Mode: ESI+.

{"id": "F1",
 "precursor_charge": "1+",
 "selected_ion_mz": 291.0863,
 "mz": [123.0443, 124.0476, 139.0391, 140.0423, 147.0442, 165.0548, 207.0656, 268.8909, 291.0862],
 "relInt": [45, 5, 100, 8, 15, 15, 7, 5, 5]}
C15H14O6, seen as [M+H]+. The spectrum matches epicatechin, Oc1cc(O)c2c(c1)OC(c1ccc(O)c(O)c1)C(O)C2 (MSI level 2). Could also be 3`,4,4`,5,7-Pentahydroxyflavan (Oc1cc(O)c2c(c1)OC(c1ccc(O)c(O)c1)CC2O). Compound class: Phenylpropanoids and polyketides > Flavonoids. RT = 2.1 min.
Peaks:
- m/z 123.0443 C7H7O2+
- m/z 139.0391 C7H7O3+
- m/z 147.0442 C9H7O2+
- m/z 165.0548 C9H9O3+
- m/z 207.0656 C11H11O4+ loss of C4H4O2
- m/z 291.0862 C15H15O6+ (precursor)

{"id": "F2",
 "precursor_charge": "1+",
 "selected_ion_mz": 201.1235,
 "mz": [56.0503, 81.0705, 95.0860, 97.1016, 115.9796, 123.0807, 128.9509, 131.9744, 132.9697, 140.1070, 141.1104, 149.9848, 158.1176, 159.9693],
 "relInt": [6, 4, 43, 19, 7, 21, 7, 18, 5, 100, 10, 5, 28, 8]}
Ion formula C9H17N2O3+; adduct and structure open. RT = 2.1 min.
Peaks:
- m/z 56.0503 C3H6N+
- m/z 81.0705 C6H9+
- m/z 95.0860 C7H11+
- m/z 97.1016 C7H13+
- m/z 123.0807 C8H11O+ loss of CH6N2O2
- m/z 140.1070 C8H14NO+ loss of CH3NO2
- m/z 158.1176 C8H16NO2+ loss of HNCO

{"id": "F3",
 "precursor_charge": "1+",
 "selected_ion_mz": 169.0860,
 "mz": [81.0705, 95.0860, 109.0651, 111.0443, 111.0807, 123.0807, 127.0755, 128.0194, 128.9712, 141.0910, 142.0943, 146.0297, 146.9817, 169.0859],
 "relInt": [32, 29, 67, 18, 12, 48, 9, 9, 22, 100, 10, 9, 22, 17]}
Ion formula C9H13O3+; adduct and structure open. RT = 2.2 min.
Peaks:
- m/z 81.0705 C6H9+ loss of C3H4O3
- m/z 95.0860 C7H11+ loss of C2H2O3
- m/z 109.0651 C7H9O+ loss of C2H4O2
- m/z 111.0443 C6H7O2+ loss of C3H6O
- m/z 111.0807 C7H11O+ loss of C2H2O2
- m/z 123.0807 C8H11O+ loss of CH2O2
- m/z 127.0755 C7H11O2+ loss of C2H2O
- m/z 141.0910 C8H13O2+ loss of CO
- m/z 169.0859 C9H13O3+ (precursor)

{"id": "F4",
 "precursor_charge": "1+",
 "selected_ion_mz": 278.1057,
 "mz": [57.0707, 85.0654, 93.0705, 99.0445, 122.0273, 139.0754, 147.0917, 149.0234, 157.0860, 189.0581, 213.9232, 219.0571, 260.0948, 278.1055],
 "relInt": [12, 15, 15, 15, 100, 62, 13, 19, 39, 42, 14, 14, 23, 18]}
Ion C11H20NO5S+, likely [M+H]+ of C11H19NO5S; structure open. RT = 2.2 min.
Peaks:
- m/z 57.0707 C4H9+
- m/z 85.0654 C5H9O+
- m/z 93.0705 C7H9+
- m/z 99.0445 C5H7O2+
- m/z 122.0273 C3H8NO2S+
- m/z 139.0754 C8H11O2+
- m/z 149.0234 C8H5O3+
- m/z 157.0860 C8H13O3+
- m/z 189.0581 C8H13O3S+ loss of C3H7NO2
- m/z 260.0948 C11H18NO4S+ loss of H2O
- m/z 278.1055 C11H20NO5S+ (precursor)

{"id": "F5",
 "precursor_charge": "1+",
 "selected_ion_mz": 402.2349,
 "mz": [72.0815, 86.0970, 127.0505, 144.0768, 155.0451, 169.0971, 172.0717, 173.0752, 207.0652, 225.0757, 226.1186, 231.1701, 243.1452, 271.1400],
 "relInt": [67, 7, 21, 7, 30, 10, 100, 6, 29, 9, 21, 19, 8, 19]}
Ion C17H32N5O6+, likely [M+H]+ of C17H31N5O6; structure open. RT = 2.2 min.
Peaks:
- m/z 72.0815 C4H10N+
- m/z 86.0970 C5H12N+
- m/z 127.0505 C5H7N2O2+
- m/z 144.0768 C5H10N3O2+
- m/z 155.0451 C6H7N2O3+
- m/z 169.0971 C8H13N2O2+
- m/z 172.0717 C6H10N3O3+
- m/z 207.0652 C11H11O4+
- m/z 225.0757 C11H13O5+
- m/z 226.1186 C10H16N3O3+
- m/z 231.1701 C11H23N2O3+
- m/z 243.1452 C10H19N4O3+
- m/z 271.1400 C11H19N4O4+
Ranked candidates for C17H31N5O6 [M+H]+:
- CC(C)CC(NC(=O)C(NC(=O)C(CC(N)=O)NC(=O)CN)C(C)C)C(=O)O (in silico) 9%
- CCC(C)C(NC(=O)C(NC(=O)C(CC(N)=O)NC(=O)CN)C(C)C)C(=O)O (in silico) 3%
- none of these 88%

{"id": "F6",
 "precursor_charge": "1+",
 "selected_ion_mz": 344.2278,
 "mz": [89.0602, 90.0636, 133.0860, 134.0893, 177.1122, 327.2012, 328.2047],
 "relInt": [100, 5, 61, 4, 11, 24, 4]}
Best structure, with high confidence: heptaethylene glycol, OCCOCCOCCOCCOCCOCCOCCO (C14H30O8, [M+NH4]+). RT = 2.2 min.
Peaks:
- m/z 89.0602 C4H9O2+ (*CCOCCO)
- m/z 133.0860 C6H13O3+ (*CCOCCOCCO)
- m/z 177.1122 C8H17O4+ (*CCOCCOCCOCCO)
- m/z 327.2012 C14H31O8+ loss of NH3
Ranked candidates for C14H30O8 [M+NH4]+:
- heptaethylene glycol, OCCOCCOCCOCCOCCOCCOCCO 96%
- none of these 4%

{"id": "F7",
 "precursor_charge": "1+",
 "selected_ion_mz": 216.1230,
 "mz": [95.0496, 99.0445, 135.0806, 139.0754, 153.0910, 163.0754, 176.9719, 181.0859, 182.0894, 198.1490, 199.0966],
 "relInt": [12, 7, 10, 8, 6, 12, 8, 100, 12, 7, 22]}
Ion formula C10H18NO4+; adduct and structure open. RT = 2.2 min.
Peaks:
- m/z 95.0496 C6H7O+
- m/z 99.0445 C5H7O2+
- m/z 135.0806 C9H11O+ loss of CH7NO3
- m/z 139.0754 C8H11O2+ loss of C2H7NO2
- m/z 153.0910 C9H13O2+ loss of CH5NO2
- m/z 163.0754 C10H11O2+ loss of 2 H2O + NH3
- m/z 181.0859 C10H13O3+ loss of H2O + NH3
- m/z 199.0966 C10H15O4+ loss of NH3

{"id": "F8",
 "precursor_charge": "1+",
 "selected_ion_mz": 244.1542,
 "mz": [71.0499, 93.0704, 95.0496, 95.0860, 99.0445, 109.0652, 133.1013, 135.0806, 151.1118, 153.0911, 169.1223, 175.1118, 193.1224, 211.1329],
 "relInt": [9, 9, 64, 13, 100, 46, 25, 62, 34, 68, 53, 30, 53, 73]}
Ion formula C12H22NO4+; adduct and structure open. RT = 2.2 min.
Peaks:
- m/z 71.0499 C4H7O+
- m/z 93.0704 C7H9+
- m/z 95.0496 C6H7O+
- m/z 95.0860 C7H11+
- m/z 99.0445 C5H7O2+
- m/z 109.0652 C7H9O+
- m/z 133.1013 C10H13+
- m/z 135.0806 C9H11O+
- m/z 151.1118 C10H15O+ loss of C2H7NO3
- m/z 153.0911 C9H13O2+ loss of C3H9NO2
- m/z 169.1223 C10H17O2+ loss of C2H5NO2

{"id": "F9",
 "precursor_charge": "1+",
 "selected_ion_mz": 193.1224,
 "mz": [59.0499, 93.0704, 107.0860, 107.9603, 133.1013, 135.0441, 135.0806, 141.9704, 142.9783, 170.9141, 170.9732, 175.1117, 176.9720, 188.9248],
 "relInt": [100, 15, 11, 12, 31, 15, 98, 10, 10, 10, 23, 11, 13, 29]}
Ion formula C12H17O2+; adduct and structure open. RT = 2.2 min.
Peaks:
- m/z 59.0499 C3H7O+
- m/z 93.0704 C7H9+
- m/z 107.0860 C8H11+ loss of C4H6O2
- m/z 133.1013 C10H13+ loss of C2H4O2
- m/z 135.0441 C8H7O2+ loss of C4H10
- m/z 135.0806 C9H11O+ loss of C3H6O
- m/z 175.1117 C12H15O+ loss of H2O
Ranked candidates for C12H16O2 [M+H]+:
- 4-Methyl-2-(1-phenylethyl)-1,3-dioxolane, CC1COC(C(C)c2ccccc2)O1 19%
- none of these 81%

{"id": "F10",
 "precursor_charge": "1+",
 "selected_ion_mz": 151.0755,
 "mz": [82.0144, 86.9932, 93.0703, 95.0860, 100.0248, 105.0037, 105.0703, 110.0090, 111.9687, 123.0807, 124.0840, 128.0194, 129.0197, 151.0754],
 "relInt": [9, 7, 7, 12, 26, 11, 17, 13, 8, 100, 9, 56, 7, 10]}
Ion formula C9H11O2+; adduct and structure open. RT = 2.3 min.
Peaks:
- m/z 93.0703 C7H9+ loss of C2H2O2
- m/z 95.0860 C7H11+ loss of C2O2
- m/z 105.0703 C8H9+ loss of CH2O2
- m/z 123.0807 C8H11O+ loss of CO
- m/z 151.0754 C9H11O2+ (precursor)

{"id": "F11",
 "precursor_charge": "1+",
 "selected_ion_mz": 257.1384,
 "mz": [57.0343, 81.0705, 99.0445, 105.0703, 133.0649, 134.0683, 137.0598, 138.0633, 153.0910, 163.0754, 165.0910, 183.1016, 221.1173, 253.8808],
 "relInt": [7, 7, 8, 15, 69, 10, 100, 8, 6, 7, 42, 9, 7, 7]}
Ion C13H21O5+, likely [M+H]+ of C13H20O5; structure open. RT = 2.3 min.
Peaks:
- m/z 57.0343 C3H5O+
- m/z 81.0705 C6H9+
- m/z 99.0445 C5H7O2+
- m/z 105.0703 C8H9+
- m/z 133.0649 C9H9O+
- m/z 137.0598 C8H9O2+
- m/z 153.0910 C9H13O2+
- m/z 163.0754 C10H11O2+ loss of C3H10O3
- m/z 165.0910 C10H13O2+ loss of C3H8O3
- m/z 183.1016 C10H15O3+ loss of C3H6O2
- m/z 221.1173 C13H17O3+ loss of 2 H2O
Ranked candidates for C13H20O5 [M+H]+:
- 2-[4-(3-Hydroxypropyl)-2-methoxyphenoxy]-1,3-propanediol, COc1cc(CCCO)ccc1OC(CO)CO 17%
- none of these 83%

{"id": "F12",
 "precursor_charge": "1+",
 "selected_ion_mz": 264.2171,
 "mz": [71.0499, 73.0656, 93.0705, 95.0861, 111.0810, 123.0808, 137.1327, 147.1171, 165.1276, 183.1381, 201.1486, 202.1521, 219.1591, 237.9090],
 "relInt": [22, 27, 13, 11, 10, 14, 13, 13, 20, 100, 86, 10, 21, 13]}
Ion formula C13H30NO4+; adduct and structure open. RT = 2.3 min.
Peaks:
- m/z 71.0499 C4H7O+
- m/z 73.0656 C4H9O+
- m/z 93.0705 C7H9+
- m/z 95.0861 C7H11+
- m/z 111.0810 C7H11O+
- m/z 123.0808 C8H11O+
- m/z 137.1327 C10H17+
- m/z 147.1171 C11H15+
- m/z 165.1276 C11H17O+ loss of C2H13NO3
- m/z 183.1381 C11H19O2+ loss of C2H11NO2
- m/z 201.1486 C11H21O3+ loss of C2H9NO
- m/z 219.1591 C11H23O4+ loss of C2H7N

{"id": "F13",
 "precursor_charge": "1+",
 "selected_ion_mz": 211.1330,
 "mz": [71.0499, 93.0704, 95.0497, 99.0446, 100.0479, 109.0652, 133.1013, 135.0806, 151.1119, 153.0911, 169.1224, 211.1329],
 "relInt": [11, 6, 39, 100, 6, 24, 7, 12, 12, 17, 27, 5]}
Ion formula C12H19O3+; adduct and structure open. RT = 2.3 min.
Peaks:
- m/z 71.0499 C4H7O+
- m/z 93.0704 C7H9+
- m/z 95.0497 C6H7O+
- m/z 99.0446 C5H7O2+
- m/z 109.0652 C7H9O+
- m/z 133.1013 C10H13+ loss of C2H6O3
- m/z 135.0806 C9H11O+ loss of C3H8O2
- m/z 151.1119 C10H15O+ loss of C2H4O2
- m/z 153.0911 C9H13O2+ loss of C3H6O
- m/z 169.1224 C10H17O2+ loss of C2H2O
- m/z 211.1329 C12H19O3+ (precursor)

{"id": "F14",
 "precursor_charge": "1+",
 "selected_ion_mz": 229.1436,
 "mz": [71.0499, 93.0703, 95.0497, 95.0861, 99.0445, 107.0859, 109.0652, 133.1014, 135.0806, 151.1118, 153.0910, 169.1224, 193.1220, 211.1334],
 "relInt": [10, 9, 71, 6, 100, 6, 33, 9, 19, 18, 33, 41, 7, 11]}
Ion formula C12H21O4+; adduct and structure open. RT = 2.3 min.
Peaks:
- m/z 71.0499 C4H7O+
- m/z 93.0703 C7H9+
- m/z 95.0497 C6H7O+
- m/z 95.0861 C7H11+
- m/z 99.0445 C5H7O2+
- m/z 107.0859 C8H11+
- m/z 109.0652 C7H9O+
- m/z 133.1014 C10H13+ loss of C2H8O4
- m/z 135.0806 C9H11O+ loss of C3H10O3
- m/z 151.1118 C10H15O+ loss of C2H6O3
- m/z 153.0910 C9H13O2+ loss of C3H8O2
- m/z 169.1224 C10H17O2+ loss of C2H4O2
- m/z 193.1220 C12H17O2+ loss of 2 H2O
- m/z 211.1334 C12H19O3+ loss of H2O

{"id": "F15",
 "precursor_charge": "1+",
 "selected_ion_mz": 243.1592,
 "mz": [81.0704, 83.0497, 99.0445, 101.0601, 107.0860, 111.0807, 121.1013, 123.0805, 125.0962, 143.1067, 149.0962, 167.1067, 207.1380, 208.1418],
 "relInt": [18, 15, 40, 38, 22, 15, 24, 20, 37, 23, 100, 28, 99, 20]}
Ion C13H23O4+, likely [M+H]+ of C13H22O4; structure open. RT = 2.4 min.
Peaks:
- m/z 81.0704 C6H9+
- m/z 83.0497 C5H7O+
- m/z 99.0445 C5H7O2+
- m/z 101.0601 C5H9O2+
- m/z 107.0860 C8H11+
- m/z 111.0807 C7H11O+
- m/z 121.1013 C9H13+
- m/z 123.0805 C8H11O+
- m/z 125.0962 C8H13O+
- m/z 143.1067 C8H15O2+
- m/z 149.0962 C10H13O+ loss of C3H10O3
- m/z 167.1067 C10H15O2+ loss of C3H8O2
- m/z 207.1380 C13H19O2+ loss of 2 H2O

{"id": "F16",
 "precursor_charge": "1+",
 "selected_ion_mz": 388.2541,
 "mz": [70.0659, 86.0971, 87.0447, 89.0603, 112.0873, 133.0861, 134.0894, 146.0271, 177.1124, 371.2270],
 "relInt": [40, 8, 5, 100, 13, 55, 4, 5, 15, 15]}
Ion formula C16H38NO9+; adduct and structure open. Class: Organooxygen compounds. RT = 2.4 min.
Peaks:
- m/z 87.0447 C4H7O2+
- m/z 89.0603 C4H9O2+
- m/z 133.0861 C6H13O3+
- m/z 177.1124 C8H17O4+

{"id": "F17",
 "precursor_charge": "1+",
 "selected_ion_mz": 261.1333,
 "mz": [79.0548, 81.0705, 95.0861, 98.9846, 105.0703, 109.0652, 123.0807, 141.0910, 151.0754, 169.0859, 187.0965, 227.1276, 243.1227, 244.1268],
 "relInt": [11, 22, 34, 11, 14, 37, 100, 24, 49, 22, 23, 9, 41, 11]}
Ion C12H21O6+, likely [M+H]+ of C12H20O6; structure open. RT = 2.4 min.
Peaks:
- m/z 79.0548 C6H7+
- m/z 81.0705 C6H9+
- m/z 95.0861 C7H11+
- m/z 105.0703 C8H9+
- m/z 109.0652 C7H9O+
- m/z 123.0807 C8H11O+
- m/z 141.0910 C8H13O2+
- m/z 151.0754 C9H11O2+
- m/z 169.0859 C9H13O3+ loss of C3H8O3
- m/z 187.0965 C9H15O4+ loss of C3H6O2
- m/z 243.1227 C12H19O5+ loss of H2O

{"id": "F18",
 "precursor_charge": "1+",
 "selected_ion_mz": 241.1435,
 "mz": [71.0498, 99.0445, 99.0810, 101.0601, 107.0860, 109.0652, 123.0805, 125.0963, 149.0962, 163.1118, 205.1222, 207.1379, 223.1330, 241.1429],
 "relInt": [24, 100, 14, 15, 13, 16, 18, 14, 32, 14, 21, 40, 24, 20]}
Ion formula C13H21O4+; adduct and structure open. RT = 2.5 min.
Peaks:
- m/z 71.0498 C4H7O+
- m/z 99.0445 C5H7O2+
- m/z 99.0810 C6H11O+
- m/z 101.0601 C5H9O2+
- m/z 107.0860 C8H11+
- m/z 109.0652 C7H9O+
- m/z 123.0805 C8H11O+
- m/z 125.0963 C8H13O+
- m/z 149.0962 C10H13O+ loss of C3H8O3
- m/z 163.1118 C11H15O+ loss of C2H6O3
- m/z 205.1222 C13H17O2+ loss of 2 H2O
- m/z 223.1330 C13H19O3+ loss of H2O
- m/z 241.1429 C13H21O4+ (precursor)

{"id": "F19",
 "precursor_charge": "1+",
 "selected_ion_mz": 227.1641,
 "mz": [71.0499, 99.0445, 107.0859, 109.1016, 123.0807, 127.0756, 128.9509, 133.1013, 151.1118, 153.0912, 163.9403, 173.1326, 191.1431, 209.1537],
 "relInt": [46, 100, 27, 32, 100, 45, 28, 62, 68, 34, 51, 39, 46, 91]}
Ion C13H23O3+, likely [M+H]+ of C13H22O3; structure open. RT = 2.5 min.
Peaks:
- m/z 71.0499 C4H7O+
- m/z 99.0445 C5H7O2+
- m/z 107.0859 C8H11+
- m/z 109.1016 C8H13+
- m/z 123.0807 C8H11O+
- m/z 127.0756 C7H11O2+
- m/z 133.1013 C10H13+ loss of C3H10O3
- m/z 151.1118 C10H15O+ loss of C3H8O2
- m/z 153.0912 C9H13O2+ loss of C4H10O
- m/z 173.1326 C13H17+ loss of 3 H2O
- m/z 191.1431 C13H19O+ loss of 2 H2O
- m/z 209.1537 C13H21O2+ loss of H2O

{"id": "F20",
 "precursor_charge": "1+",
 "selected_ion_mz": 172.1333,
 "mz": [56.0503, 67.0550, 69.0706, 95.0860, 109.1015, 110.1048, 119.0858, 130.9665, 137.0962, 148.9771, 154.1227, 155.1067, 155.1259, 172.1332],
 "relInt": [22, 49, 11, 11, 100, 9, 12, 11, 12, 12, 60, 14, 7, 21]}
Ion formula C9H18NO2+; adduct and structure open. RT = 2.5 min.
Peaks:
- m/z 56.0503 C3H6N+
- m/z 67.0550 C5H7+
- m/z 69.0706 C5H9+
- m/z 95.0860 C7H11+ loss of C2H7NO2
- m/z 109.1015 C8H13+ loss of CH5NO2
- m/z 119.0858 C9H11+ loss of 2 H2O + NH3
- m/z 137.0962 C9H13O+ loss of H2O + NH3
- m/z 154.1227 C9H16NO+ loss of H2O
- m/z 155.1067 C9H15O2+ loss of NH3
- m/z 172.1332 C9H18NO2+ (precursor)

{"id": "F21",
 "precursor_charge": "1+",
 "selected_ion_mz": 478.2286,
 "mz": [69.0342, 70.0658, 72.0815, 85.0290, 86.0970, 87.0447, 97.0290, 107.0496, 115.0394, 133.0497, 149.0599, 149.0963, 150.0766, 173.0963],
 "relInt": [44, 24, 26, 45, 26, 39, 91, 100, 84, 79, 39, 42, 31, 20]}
Ion formula C21H36NO11+; adduct and structure open. Class: Fatty Acyls. RT = 2.6 min.
Peaks:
- m/z 69.0342 C4H5O+
- m/z 85.0290 C4H5O2+
- m/z 87.0447 C4H7O2+
- m/z 97.0290 C5H5O2+
- m/z 107.0496 C7H7O+
- m/z 115.0394 C5H7O3+
- m/z 133.0497 C5H9O4+
- m/z 149.0599 C9H9O2+
- m/z 149.0963 C10H13O+
- m/z 150.0766 C5H12NO4+
- m/z 173.0963 C12H13O+

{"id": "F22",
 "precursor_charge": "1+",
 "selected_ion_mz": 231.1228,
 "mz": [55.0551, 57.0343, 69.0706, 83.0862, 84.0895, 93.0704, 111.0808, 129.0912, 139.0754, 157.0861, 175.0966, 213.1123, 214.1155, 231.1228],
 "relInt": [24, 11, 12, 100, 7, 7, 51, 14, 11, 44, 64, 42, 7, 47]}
Ion C11H19O5+, likely [M+H]+ of C11H18O5; structure open. RT = 2.6 min.
Peaks:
- m/z 55.0551 C4H7+
- m/z 57.0343 C3H5O+
- m/z 69.0706 C5H9+
- m/z 83.0862 C6H11+
- m/z 93.0704 C7H9+
- m/z 111.0808 C7H11O+
- m/z 129.0912 C7H13O2+
- m/z 139.0754 C8H11O2+ loss of C3H8O3
- m/z 157.0861 C8H13O3+ loss of C3H6O2
- m/z 175.0966 C8H15O4+ loss of C3H4O
- m/z 213.1123 C11H17O4+ loss of H2O
- m/z 231.1228 C11H19O5+ (precursor)
Ranked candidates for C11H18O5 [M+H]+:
- 8-(oxiran-2-ylmethoxy)-8-oxooctanoic acid, O=C(O)CCCCCCC(=O)OCC1CO1 28%
- none of these 72%

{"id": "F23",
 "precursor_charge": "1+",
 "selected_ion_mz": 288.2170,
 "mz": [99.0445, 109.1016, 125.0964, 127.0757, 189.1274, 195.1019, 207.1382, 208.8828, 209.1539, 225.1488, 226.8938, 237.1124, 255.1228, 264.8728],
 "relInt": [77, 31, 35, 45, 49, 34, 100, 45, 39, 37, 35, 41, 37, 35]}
Ion formula C15H30NO4+; adduct and structure open. RT = 2.6 min.
Peaks:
- m/z 99.0445 C5H7O2+
- m/z 109.1016 C8H13+
- m/z 125.0964 C8H13O+
- m/z 127.0757 C7H11O2+
- m/z 189.1274 C13H17O+ loss of C2H13NO3
- m/z 207.1382 C13H19O2+ loss of C2H11NO2
- m/z 209.1539 C13H21O2+ loss of C2H9NO2
- m/z 225.1488 C13H21O3+ loss of C2H9NO

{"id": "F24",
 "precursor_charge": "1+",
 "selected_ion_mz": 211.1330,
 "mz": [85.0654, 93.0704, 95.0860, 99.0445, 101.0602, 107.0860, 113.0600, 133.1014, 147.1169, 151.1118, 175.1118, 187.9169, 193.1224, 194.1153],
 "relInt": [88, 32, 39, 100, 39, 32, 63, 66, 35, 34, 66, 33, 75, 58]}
Ion formula C12H19O3+; adduct and structure open. RT = 2.7 min.
Peaks:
- m/z 85.0654 C5H9O+
- m/z 93.0704 C7H9+
- m/z 95.0860 C7H11+
- m/z 99.0445 C5H7O2+
- m/z 101.0602 C5H9O2+
- m/z 107.0860 C8H11+
- m/z 113.0600 C6H9O2+ loss of C6H10O
- m/z 133.1014 C10H13+ loss of C2H6O3
- m/z 147.1169 C11H15+ loss of CH2O2 + H2O
- m/z 151.1118 C10H15O+ loss of C2H4O2
- m/z 175.1118 C12H15O+ loss of 2 H2O
- m/z 193.1224 C12H17O2+ loss of H2O

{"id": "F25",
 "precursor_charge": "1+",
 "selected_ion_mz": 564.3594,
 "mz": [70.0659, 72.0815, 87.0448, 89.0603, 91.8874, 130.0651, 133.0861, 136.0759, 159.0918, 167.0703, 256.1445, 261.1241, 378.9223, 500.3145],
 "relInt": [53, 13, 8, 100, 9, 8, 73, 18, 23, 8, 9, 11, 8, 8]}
Ion formula C24H54NO13+; adduct and structure open. RT = 2.7 min.
Peaks:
- m/z 87.0448 C4H7O2+
- m/z 89.0603 C4H9O2+
- m/z 133.0861 C6H13O3+
- m/z 167.0703 C9H11O3+

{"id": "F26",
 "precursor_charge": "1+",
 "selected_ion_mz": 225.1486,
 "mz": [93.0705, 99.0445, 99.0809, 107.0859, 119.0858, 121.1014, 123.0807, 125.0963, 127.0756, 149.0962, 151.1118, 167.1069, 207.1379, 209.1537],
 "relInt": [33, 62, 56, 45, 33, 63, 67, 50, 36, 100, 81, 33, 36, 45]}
Ion formula C13H21O3+; adduct and structure open. RT = 2.8 min.
Peaks:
- m/z 93.0705 C7H9+
- m/z 99.0445 C5H7O2+
- m/z 99.0809 C6H11O+
- m/z 107.0859 C8H11+
- m/z 119.0858 C9H11+
- m/z 121.1014 C9H13+
- m/z 123.0807 C8H11O+
- m/z 125.0963 C8H13O+
- m/z 127.0756 C7H11O2+ loss of C6H10O
- m/z 149.0962 C10H13O+ loss of C3H8O2
- m/z 151.1118 C10H15O+ loss of C3H6O2
- m/z 167.1069 C10H15O2+ loss of C3H6O
- m/z 207.1379 C13H19O2+ loss of H2O

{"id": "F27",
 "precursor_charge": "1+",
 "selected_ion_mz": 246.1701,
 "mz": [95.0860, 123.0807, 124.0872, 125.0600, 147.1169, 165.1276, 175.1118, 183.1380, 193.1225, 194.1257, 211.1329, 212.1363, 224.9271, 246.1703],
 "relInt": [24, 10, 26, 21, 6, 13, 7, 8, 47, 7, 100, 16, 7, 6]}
Ion C12H24NO4+, likely [M+NH4]+ of C12H20O4; structure open. RT = 2.8 min.
Peaks:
- m/z 95.0860 C7H11+
- m/z 123.0807 C8H11O+
- m/z 125.0600 C7H9O2+
- m/z 147.1169 C11H15+ loss of CH9NO4
- m/z 165.1276 C11H17O+ loss of CH7NO3
- m/z 175.1118 C12H15O+ loss of H9NO3
- m/z 183.1380 C11H19O2+ loss of CH5NO2
- m/z 193.1225 C12H17O2+ loss of 2 H2O + NH3
- m/z 211.1329 C12H19O3+ loss of H2O + NH3
- m/z 246.1703 C12H24NO4+ (precursor)

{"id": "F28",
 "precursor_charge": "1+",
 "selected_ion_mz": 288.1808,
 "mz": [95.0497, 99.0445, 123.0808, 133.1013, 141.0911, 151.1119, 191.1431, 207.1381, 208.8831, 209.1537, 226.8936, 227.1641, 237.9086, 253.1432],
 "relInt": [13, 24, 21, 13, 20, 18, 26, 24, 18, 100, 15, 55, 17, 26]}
Ion formula C14H26NO5+; adduct and structure open. RT = 2.8 min.
Peaks:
- m/z 95.0497 C6H7O+
- m/z 99.0445 C5H7O2+
- m/z 123.0808 C8H11O+
- m/z 133.1013 C10H13+
- m/z 141.0911 C8H13O2+
- m/z 151.1119 C10H15O+
- m/z 191.1431 C13H19O+ loss of CH7NO4
- m/z 207.1381 C13H19O2+ loss of CH7NO3
- m/z 209.1537 C13H21O2+ loss of CH5NO3
- m/z 227.1641 C13H23O3+ loss of CH3NO2
- m/z 253.1432 C14H21O4+ loss of H2O + NH3

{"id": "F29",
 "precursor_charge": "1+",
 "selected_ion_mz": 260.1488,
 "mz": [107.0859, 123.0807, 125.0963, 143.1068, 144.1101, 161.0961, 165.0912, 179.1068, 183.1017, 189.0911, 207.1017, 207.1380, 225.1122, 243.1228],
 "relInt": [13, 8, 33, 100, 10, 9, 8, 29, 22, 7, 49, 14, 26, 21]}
Ion C12H22NO5+, likely [M+NH4]+ of C12H18O5; structure open. RT = 2.8 min.
Peaks:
- m/z 107.0859 C8H11+
- m/z 123.0807 C8H11O+
- m/z 125.0963 C8H13O+
- m/z 143.1068 C8H15O2+
- m/z 161.0961 C11H13O+ loss of CH9NO4
- m/z 165.0912 C10H13O2+ loss of C2H9NO3
- m/z 179.1068 C11H15O2+ loss of CH7NO3
- m/z 183.1017 C10H15O3+ loss of C2H7NO2
- m/z 189.0911 C12H13O2+ loss of H9NO3
- m/z 207.1017 C12H15O3+ loss of 2 H2O + NH3
- m/z 225.1122 C12H17O4+ loss of H2O + NH3
- m/z 243.1228 C12H19O5+ loss of NH3

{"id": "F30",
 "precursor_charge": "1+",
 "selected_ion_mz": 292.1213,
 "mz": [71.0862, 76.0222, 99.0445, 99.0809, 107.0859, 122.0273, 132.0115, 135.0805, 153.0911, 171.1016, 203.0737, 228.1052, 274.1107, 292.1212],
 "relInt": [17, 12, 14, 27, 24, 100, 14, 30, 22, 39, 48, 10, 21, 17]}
Ion C12H22NO5S+, likely [M+H]+ of C12H21NO5S; structure open. Class: Carboxylic acids and derivatives. RT = 2.8 min.
Peaks:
- m/z 71.0862 C5H11+
- m/z 76.0222 C2H6NS+
- m/z 99.0445 C5H7O2+
- m/z 99.0809 C6H11O+
- m/z 107.0859 C8H11+
- m/z 122.0273 C3H8NO2S+
- m/z 132.0115 C4H6NO2S+
- m/z 135.0805 C9H11O+
- m/z 153.0911 C9H13O2+
- m/z 171.1016 C9H15O3+
- m/z 203.0737 C9H15O3S+ loss of C3H7NO2
- m/z 228.1052 C11H18NO2S+ loss of CH2O2 + H2O
- m/z 274.1107 C12H20NO4S+ loss of H2O
- m/z 292.1212 C12H22NO5S+ (precursor)

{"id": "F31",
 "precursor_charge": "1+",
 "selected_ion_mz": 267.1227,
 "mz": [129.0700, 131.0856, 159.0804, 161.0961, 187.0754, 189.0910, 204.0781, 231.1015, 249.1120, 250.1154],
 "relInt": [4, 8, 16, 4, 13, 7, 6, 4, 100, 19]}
Ion C14H19O5+, likely [M+H]+ of C14H18O5; structure open. RT = 2.8 min.
Peaks:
- m/z 129.0700 C10H9+
- m/z 131.0856 C10H11+
- m/z 159.0804 C11H11O+
- m/z 161.0961 C11H13O+
- m/z 187.0754 C12H11O2+ loss of C2H8O3
- m/z 189.0910 C12H13O2+ loss of C2H6O3
- m/z 231.1015 C14H15O3+ loss of 2 H2O
- m/z 249.1120 C14H17O4+ loss of H2O

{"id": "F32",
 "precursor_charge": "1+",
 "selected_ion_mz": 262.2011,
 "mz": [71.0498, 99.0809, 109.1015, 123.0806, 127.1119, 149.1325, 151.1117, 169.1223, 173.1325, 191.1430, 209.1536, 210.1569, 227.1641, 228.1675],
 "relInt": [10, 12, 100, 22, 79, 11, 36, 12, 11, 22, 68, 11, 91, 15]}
Ion C13H28NO4+, likely [M+NH4]+ of C13H24O4; structure open. RT = 2.8 min.
Peaks:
- m/z 71.0498 C4H7O+
- m/z 99.0809 C6H11O+
- m/z 109.1015 C8H13+
- m/z 123.0806 C8H11O+
- m/z 127.1119 C8H15O+
- m/z 149.1325 C11H17+
- m/z 151.1117 C10H15O+
- m/z 169.1223 C10H17O2+ loss of C3H11NO2
- m/z 173.1325 C13H17+ loss of H11NO4
- m/z 191.1430 C13H19O+ loss of H9NO3
- m/z 209.1536 C13H21O2+ loss of 2 H2O + NH3
- m/z 227.1641 C13H23O3+ loss of H2O + NH3
Ranked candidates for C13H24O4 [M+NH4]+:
- CC(=O)CCC(O)C1(C)CCC(C(C)(C)O)O1 11%
- none of these 89%

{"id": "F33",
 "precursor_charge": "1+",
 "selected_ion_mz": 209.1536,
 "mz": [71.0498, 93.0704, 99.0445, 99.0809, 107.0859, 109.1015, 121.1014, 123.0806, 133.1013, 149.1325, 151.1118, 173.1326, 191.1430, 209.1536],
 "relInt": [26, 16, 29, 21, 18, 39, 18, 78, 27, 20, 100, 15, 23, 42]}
Ion formula C13H21O2+; adduct and structure open. RT = 2.8 min.
Peaks:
- m/z 71.0498 C4H7O+
- m/z 93.0704 C7H9+
- m/z 99.0445 C5H7O2+
- m/z 99.0809 C6H11O+
- m/z 107.0859 C8H11+
- m/z 109.1015 C8H13+
- m/z 121.1014 C9H13+ loss of C4H8O2
- m/z 123.0806 C8H11O+ loss of C5H10O
- m/z 133.1013 C10H13+ loss of C3H8O2
- m/z 149.1325 C11H17+ loss of C2H4O2
- m/z 151.1118 C10H15O+ loss of C3H6O
- m/z 173.1326 C13H17+ loss of 2 H2O
- m/z 191.1430 C13H19O+ loss of H2O
- m/z 209.1536 C13H21O2+ (precursor)

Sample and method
Organism: Homo sapiens
Acquired on: Q Exactive
Study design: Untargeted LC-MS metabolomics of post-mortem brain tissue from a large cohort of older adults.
Run details: material: brain tissue
Title: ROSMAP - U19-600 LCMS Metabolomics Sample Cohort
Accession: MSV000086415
